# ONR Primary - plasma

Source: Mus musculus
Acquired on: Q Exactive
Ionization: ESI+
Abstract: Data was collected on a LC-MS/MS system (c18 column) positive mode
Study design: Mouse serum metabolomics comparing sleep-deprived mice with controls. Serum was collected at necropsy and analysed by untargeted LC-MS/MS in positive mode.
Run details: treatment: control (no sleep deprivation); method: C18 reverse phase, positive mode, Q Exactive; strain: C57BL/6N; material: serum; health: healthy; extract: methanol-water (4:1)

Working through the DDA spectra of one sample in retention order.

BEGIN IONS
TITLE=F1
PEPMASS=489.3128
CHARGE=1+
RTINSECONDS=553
57.0704 20 C4H9+
73.0285 6
133.0870 5
202.1699 6
265.0619 65 C13H14O4P+
302.1696 5
321.1251 79 C17H22O4P+
322.1259 6
377.1878 100 C21H30O4P+
378.1874 6
433.2495 43 C25H38O4P+ (loss of C4H8)
478.4261 6
489.3184 49 precursor
END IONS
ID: Ion C29H46O4P+, likely [M+H]+ of C29H45O4P; structure open. Class: Organic phosphoric acids and derivatives. Confidence 0.96.
Possible structures for C29H45O4P [M+H]+ (probability): bis(2,4-ditert-butylphenyl) methyl phosphate, COP(=O)(Oc1ccc(C(C)(C)C)cc1C(C)(C)C)Oc1ccc(C(C)(C)C)cc1C(C)(C)C, p=30%; Cc1cc(C(C)(C)C)c(OP(=O)(O)Oc2ccc(C(C)(C)C)cc2C(C)(C)C)c(C(C)(C)C)c1 (in silico), p=8%; not listed, p=62%

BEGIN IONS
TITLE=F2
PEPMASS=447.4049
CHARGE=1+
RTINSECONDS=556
57.0704 96 C4H9+
59.0496 50 C3H7O+
71.0858 100 C5H11+
85.1013 68 C6H13+
89.0599 13
97.1010 6 C7H13+
99.1170 6 C7H15+
117.0910 18 C6H13O2+
END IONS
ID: Ion C26H55O5+, likely [M+H]+ of C26H54O5; structure open. Class: Organooxygen compounds. Confidence 0.97.
Possible structures for C26H54O5 [M+H]+ (probability): CCCCCCCCCCCCCCOCC(C)OCC(C)OCC(C)OCC(C)O (in silico), p=16%; 2-[2-[2-(2-octadecoxyethoxy)ethoxy]ethoxy]ethanol, CCCCCCCCCCCCCCCCCCOCCOCCOCCOCCO, p=5%; not listed, p=79%

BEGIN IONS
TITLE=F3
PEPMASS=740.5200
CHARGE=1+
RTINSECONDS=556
57.0340 9 C3H5O+
57.0703 25 C4H9+
59.0496 100 C3H7O+
67.0547 18 C5H7+
69.0702 16 C5H9+
71.0858 17 C5H11+
81.0699 25 C6H9+
83.0857 8 C6H11+
89.0599 21
91.0544 20 C7H7+
95.0857 26 C7H11+
101.0596 7 C5H9O2+
105.0699 18 C8H9+
109.1012 7 C8H13+
115.0753 9 C6H11O2+
117.0909 26 C6H13O2+
119.0854 10 C9H11+
133.0860 8
133.1014 9 C10H13+
203.1797 7 C15H23+
313.2734 45 C19H37O3+
599.5063 29
END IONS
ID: Composition C41H75NO8P+; not identified further. Class: Glycerophospholipids. Confidence 0.96.

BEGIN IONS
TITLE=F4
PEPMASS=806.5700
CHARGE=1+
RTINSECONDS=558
57.0340 8 C3H5O+
59.0496 60 C3H7O+
69.0700 5 C5H9+
73.0286 4 C3H5O2+
83.0857 6 C6H11+
86.0962 6 C5H12N+
87.0441 17 C4H7O2+
89.0597 42
95.9927 4
101.0594 5 C5H9O2+
115.0753 5 C6H11O2+
117.0910 18 C6H13O2+
133.0860 18
160.1553 4
175.1345 4
184.0733 100 C5H15NO4P+
244.2655 4
309.2787 42 C20H37O2+
451.3904 5 C25H56O4P+
646.7664 5
780.4372 4
END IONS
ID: Fragments are those of a phosphatidylcholine. Mass fits PC 38:6, C46H80NO8P, as [M+H]+.

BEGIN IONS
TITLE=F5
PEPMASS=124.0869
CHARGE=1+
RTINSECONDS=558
83.0605 5 C4H7N2+ (loss of C2H3N)
84.0445 4
84.0556 1 C3H6N3+ (loss of C3H4)
107.0603 2 C6H7N2+ (loss of NH3)
124.0869 100 precursor
END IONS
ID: Composition C6H10N3+; not identified further. Class: Diazines. Confidence 1.00.

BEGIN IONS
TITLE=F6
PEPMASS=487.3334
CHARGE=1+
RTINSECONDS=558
57.0704 8 C4H9+
73.0287 7
263.0831 24 C14H16O3P+
319.1456 38 C18H24O3P+
350.2144 4
375.2083 100 C22H32O3P+
376.2148 5
431.2717 26 C26H40O3P+ (loss of C4H8)
END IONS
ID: Ion C30H48O3P+, likely [M+H]+ of C30H47O3P; structure open. Class: Benzene and substituted derivatives. Confidence 0.98.
Possible structures for C30H47O3P [M+H]+ (probability): CCP(=O)(Oc1ccc(C(C)(C)C)cc1C(C)(C)C)Oc1ccc(C(C)(C)C)cc1C(C)(C)C (in silico), p=8%; bis(2,4-ditert-butyl-6-methylphenyl) hydrogen phosphite, Cc1cc(C(C)(C)C)cc(C(C)(C)C)c1OP(O)Oc1c(C)cc(C(C)(C)C)cc1C(C)(C)C, p=6%; bis(2,4-ditert-butylphenyl) ethyl phosphite, CCOP(Oc1ccc(C(C)(C)C)cc1C(C)(C)C)Oc1ccc(C(C)(C)C)cc1C(C)(C)C, p=4%; bis(2,6-ditert-butyl-4-methylphenyl) hydrogen phosphite, Cc1cc(C(C)(C)C)c(OP(O)Oc2c(C(C)(C)C)cc(C)cc2C(C)(C)C)c(C(C)(C)C)c1, p=4%; not listed, p=78%

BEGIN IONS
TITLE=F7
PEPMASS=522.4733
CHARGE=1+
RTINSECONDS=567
57.0704 76 C4H9+
59.0496 53 C3H7O+
69.0702 4 C5H9+
71.0858 100 C5H11+
85.1012 52 C6H13+
99.1168 6 C7H15+
117.0909 20 C6H13O2+
255.2664 5
313.3096 6
END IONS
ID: Ion C29H64NO6+, likely [M+NH4]+ of C29H60O6; structure open. Class: Organooxygen compounds. Confidence 0.94.
Possible structures for C29H60O6 [M+NH4]+ (probability): CCCCCCCCCCCCCCOCC(C)OCC(C)OCC(C)OCC(C)OCC(C)O (in silico), p=15%; not listed, p=85%

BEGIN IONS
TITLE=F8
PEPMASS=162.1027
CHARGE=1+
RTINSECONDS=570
80.0497 2 C5H6N+ (loss of C4H6N2)
91.9096 2
105.0331 4 C5H3N3+•
120.0555 4 C6H6N3+ (loss of C3H6)
120.0809 2 C8H10N+ (loss of CH2N2)
120.9660 2
121.0757 9 C7H9N2+ (loss of C2H3N)
122.0710 34 C6H8N3+ (loss of C3H4)
122.0836 10 C7H10N2+•
123.0788 2
134.0706 2 C7H8N3+ (loss of C2H4)
135.0913 8 C8H11N2+ (loss of HCN)
136.0864 4 C7H10N3+ (loss of C2H2)
162.1024 100 precursor
END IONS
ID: Composition C9H12N3+; not identified further. Confidence 1.00.

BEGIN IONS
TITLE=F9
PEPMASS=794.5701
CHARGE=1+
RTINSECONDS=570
57.0340 18 C3H5O+
59.0496 100 C3H7O+
67.0546 19 C5H7+
69.0704 18 C5H9+
79.0544 7 C6H7+
81.0699 40 C6H9+
83.0857 22 C6H11+
87.0442 21 C4H7O2+
89.0597 7
91.0542 27 C7H7+
93.0698 21 C7H9+
95.0855 26 C7H11+
101.0595 7 C5H9O2+
105.0700 9 C8H9+
107.0856 9 C8H11+
109.1013 8 C8H13+
117.0909 22 C6H13O2+
119.0852 8 C9H11+
121.1010 19 C9H13+
133.0858 19
133.1017 8 C10H13+
653.5495 48 C43H73O4+
END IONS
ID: Fragments are those of a phosphatidylethanolamine. Mass fits PE 40:5, C45H80NO8P, as [M+H]+.

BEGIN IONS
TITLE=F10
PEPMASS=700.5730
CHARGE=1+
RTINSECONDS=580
57.0340 11 C3H5O+
59.0496 48 C3H7O+
87.0441 7 C4H7O2+
117.0911 10 C6H13O2+
252.2691 7 C17H34N+
264.2683 100 C18H34N+
265.2709 7
282.2780 7
520.5096 6 C34H66NO2+
END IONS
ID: Lipid: HexCer 18:1;O2/16:0 (C40H77NO8, [M+H]+).

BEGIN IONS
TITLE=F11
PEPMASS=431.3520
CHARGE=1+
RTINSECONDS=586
57.0704 20 C4H9+
69.0701 6 C5H9+
71.0858 16 C5H11+
81.0700 8 C6H9+
83.0856 6 C6H11+
85.1013 9 C6H13+
95.0856 7 C7H11+
109.1012 6 C8H13+
137.0596 6 C8H9O2+
151.0753 24 C9H11O2+
165.0547 11 C9H9O3+
165.0907 16 C10H13O2+
167.0703 100 C9H11O3+
177.0907 7 C11H13O2+
189.0907 8 C12H13O2+
193.0865 13 C11H13O3+
203.1069 7 C13H15O2+
207.1017 16 C12H15O3+
221.1171 5 C13H17O3+
431.3514 26 precursor
END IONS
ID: Composition C28H47O3+; not identified further. Class: Prenol lipids. Confidence 0.99.

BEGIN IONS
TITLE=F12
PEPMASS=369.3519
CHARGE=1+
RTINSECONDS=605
57.0705 11 C4H9+
67.0547 11 C5H7+
69.0702 19 C5H9+
71.0860 11 C5H11+
81.0700 35 C6H9+
83.0857 11 C6H11+
93.0701 8 C7H9+
95.0857 43 C7H11+
97.1012 12 C7H13+
107.0855 19 C8H11+
109.1012 37 C8H13+
121.1011 8 C9H13+
123.1169 23 C9H15+
133.1015 22 C10H13+
135.1169 38 C10H15+
147.1171 58 C11H15+
149.1326 20 C11H17+
161.1327 56 C12H17+
175.1489 29 C13H19+
203.1799 9 C15H23+
215.1801 22 C16H23+
369.3517 100 precursor
END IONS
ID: Composition C27H45+; not identified further. Class: Steroids and steroid derivatives. Confidence 1.00.

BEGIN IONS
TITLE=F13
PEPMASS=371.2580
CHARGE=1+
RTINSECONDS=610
81.0701 22 C6H9+
93.0700 16 C7H9+
95.0857 22 C7H11+
105.0700 34 C8H9+
107.0856 18 C8H11+
133.1010 26 C10H13+
135.1163 15 C10H15+
145.1011 27 C11H13+
147.1167 41 C11H15+
157.1017 18 C12H13+
159.1168 58 C12H15+
161.1324 17 C12H17+
173.1328 19 C13H17+
185.1327 15 C14H17+
199.1482 16 C15H19+
253.1950 58 C19H25+
254.2030 30 C19H26+•
271.2051 25 C19H27O+
307.2411 17 C23H31+ (loss of CH2O2 + H2O)
335.2341 19
353.2477 100 C24H33O2+ (loss of H2O)
371.2588 51 precursor
END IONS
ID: Composition C24H35O3+; not identified further. Class: Steroids and steroid derivatives. Confidence 1.00.

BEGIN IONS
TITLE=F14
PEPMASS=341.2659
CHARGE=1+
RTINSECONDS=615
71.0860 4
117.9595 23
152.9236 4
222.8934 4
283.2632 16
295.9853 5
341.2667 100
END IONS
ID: Not annotated.

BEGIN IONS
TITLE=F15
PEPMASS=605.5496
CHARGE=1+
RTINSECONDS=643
55.0547 31 C4H7+
57.0704 75 C4H9+
67.0546 46 C5H7+
69.0702 59 C5H9+
71.0858 70 C5H11+
81.0701 67 C6H9+
83.0858 50 C6H11+
85.1012 37 C6H13+
87.0442 11 C4H7O2+
95.0856 100 C7H11+
97.1012 45 C7H13+
109.1012 52 C8H13+
111.1168 22 C8H15+
121.1008 25 C9H13+
123.1170 22 C9H15+
135.1164 10 C10H15+
177.1273 24 C12H17O+
207.1012 11 C12H15O3+
263.1640 25 C16H23O3+
264.1674 10
265.2516 11 C18H33O+
605.5512 85 precursor
END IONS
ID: Ion C39H73O4+, likely [M+H-H2O]+ of C39H74O5; structure open. Class: Glycerolipids. Confidence 0.93.

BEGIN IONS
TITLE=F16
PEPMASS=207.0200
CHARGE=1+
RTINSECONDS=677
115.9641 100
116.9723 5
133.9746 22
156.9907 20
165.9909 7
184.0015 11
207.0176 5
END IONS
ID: Unknown.

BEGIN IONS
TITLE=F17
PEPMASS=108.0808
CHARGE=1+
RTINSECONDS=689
67.0545 3 C5H7+ (loss of C2H3N)
80.0496 12 C5H6N+ (loss of C2H4)
108.0807 100 precursor
END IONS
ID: Composition C7H10N+; not identified further. Confidence 0.99.
Possible structures for C7H10N [M]+ (probability): 1-ethylpyridin-1-ium, CC[n+]1ccccc1, p=16%; not listed, p=84%

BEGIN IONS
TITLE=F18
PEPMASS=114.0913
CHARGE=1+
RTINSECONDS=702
57.0340 6 C3H5O+ (loss of C3H7N)
58.0656 11 C3H8N+ (loss of C3H4O)
59.0496 4 C3H7O+ (loss of C3H5N)
68.0498 5 C4H6N+ (loss of C2H6O)
69.0450 7
69.0702 3 C5H9+ (loss of CH3NO)
70.0290 3 C3H4NO+ (loss of C3H8)
70.0655 10 C4H8N+ (loss of C2H4O)
72.0447 9 C3H6NO+ (loss of C3H6)
72.0811 14 C4H10N+ (loss of C2H2O)
74.0478 3
74.0603 4 C3H8NO+ (loss of C3H4)
79.0544 6 C6H7+ (loss of H2O + NH3)
81.0573 3
86.0601 32 C4H8NO+ (loss of C2H4)
86.0965 3 C5H12N+ (loss of CO)
87.0634 3
95.0603 9
96.0445 2
96.0808 30 C6H10N+ (loss of H2O)
97.0647 2
114.0913 100 precursor
END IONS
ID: Composition C6H12NO+; not identified further. Confidence 1.00.

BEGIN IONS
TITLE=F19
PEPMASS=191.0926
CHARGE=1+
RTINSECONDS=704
83.0605 2 C4H7N2+
107.0604 5 C6H7N2+ (loss of C3H4N2O)
108.0557 7 C5H6N3+ (loss of C4H5NO)
109.0397 5 C5H5N2O+ (loss of C4H6N2)
109.0761 2 C6H9N2+ (loss of C3H2N2O)
110.0601 1 C6H8NO+ (loss of C3H3N3)
121.0759 2 C7H9N2+ (loss of C2H2N2O)
122.0712 2 C6H8N3+ (loss of C3H3NO)
125.0710 2 C6H9N2O+ (loss of C3H2N2)
148.0869 9 C8H10N3+ (loss of HNCO)
149.0708 4 C8H9N2O+ (loss of CH2N2)
149.0822 12 C7H9N4+ (loss of C2H2O)
149.1071 3
150.0661 11 C7H8N3O+ (loss of C2H3N)
150.0774 5
150.1026 5
151.0865 2 C8H11N2O+ (loss of CN2)
163.0979 3 C8H11N4+ (loss of CO)
164.0937 2
173.0822 4 C9H9N4+ (loss of H2O)
174.0653 2 C9H8N3O+ (loss of NH3)
191.0927 100 precursor
END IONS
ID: Composition C9H11N4O+; not identified further. Confidence 0.99.

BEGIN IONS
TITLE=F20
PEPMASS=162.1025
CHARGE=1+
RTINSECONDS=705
94.0652 3 C6H8N+ (loss of C3H4N2)
95.0604 2 C5H7N2+ (loss of C4H5N)
118.0654 2 C8H8N+ (loss of CH4N2)
119.0605 3 C7H7N2+ (loss of C2H5N)
120.0557 5 C6H6N3+ (loss of C3H6)
120.0807 4 C8H10N+ (loss of CH2N2)
121.0760 10 C7H9N2+ (loss of C2H3N)
122.0601 3
122.0711 24 C6H8N3+ (loss of C3H4)
122.0837 12 C7H10N2+•
123.0791 4 C6H9N3+•
134.0711 8 C7H8N3+ (loss of C2H4)
135.0551 2
135.0663 3
135.0916 8 C8H11N2+ (loss of HCN)
136.0868 3 C7H10N3+ (loss of C2H2)
140.0815 3
144.0558 2
145.0758 4 C9H9N2+ (loss of NH3)
146.0712 3 C8H8N3+ (loss of CH4)
147.0788 2
162.1023 100 precursor
END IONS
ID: Composition C9H12N3+; not identified further. Confidence 1.00.
